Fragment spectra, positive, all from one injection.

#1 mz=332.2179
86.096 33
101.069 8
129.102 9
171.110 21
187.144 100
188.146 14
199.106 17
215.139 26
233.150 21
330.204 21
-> C15H30N3O5+; most likely C15H29N3O5 as [M+H]+. No structure assigned. Observed at 93 s.
Fragment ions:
  m/z 86.096 C5H12N+
  m/z 129.102 C6H13N2O+
  m/z 187.144 C9H19N2O2+ (loss of C6H11NO3)
  m/z 215.139 C10H19N2O3+ (loss of C5H11NO2)
  m/z 233.150 C10H21N2O4+ (loss of C5H9NO)

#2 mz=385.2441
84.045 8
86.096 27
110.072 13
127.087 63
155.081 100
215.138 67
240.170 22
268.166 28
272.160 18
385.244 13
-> Composition C18H33N4O5+; not identified further. Class: Polypeptides. Possibly formed in the source. Observed at 139 s.
Fragment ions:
  m/z 84.045 C4H6NO+
  m/z 86.096 C5H12N+
  m/z 110.072 C5H8N3+
  m/z 127.087 C6H11N2O+
  m/z 155.081 C7H11N2O2+
  m/z 215.138 C10H19N2O3+ (loss of C8H14N2O2)
  m/z 240.170 C12H22N3O2+ (loss of C6H11NO3)
  m/z 268.166 C13H22N3O3+ (loss of C5H11NO2)
  m/z 272.160 C12H22N3O4+ (loss of C6H11NO)
  m/z 385.244 C18H33N4O5+ precursor

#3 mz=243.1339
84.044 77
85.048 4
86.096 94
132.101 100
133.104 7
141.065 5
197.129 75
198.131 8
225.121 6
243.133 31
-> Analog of Pyroglutamylvaline (CC(C)C(NC(=O)C1CCC(=O)N1)C(=O)O); mass difference +14.0157, +CH2. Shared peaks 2, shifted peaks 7. Likely C11H18N2O4, observed as [M+H]+. Reads as one more CH2 (methylated form or homolog). The link is tentative. Observed at 137 s.
Fragment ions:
  m/z 84.044 C4H6NO+ (loss of C7H13NO3)
  m/z 86.096 C5H12N+ (loss of C6H7NO4)
  m/z 132.101 C6H14NO2+ (loss of C5H5NO2)
  m/z 197.129 C10H17N2O2+ (loss of CH2O2)
  m/z 243.133 C11H19N2O4+ precursor

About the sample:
Organism listed for the study: Homo sapiens
MS platform: maXis
Run details: setting: aerobic; strain: Rothia aeria F0474; medium: brain heart infusion broth; material: culture supernatant; extract: SPE, 100% methanol elution; method: C18 reverse phase, positive ESI, maXis Impact HD
Dataset: HMP cultures full set
Tags: bacteria, cultures, gut
Accession: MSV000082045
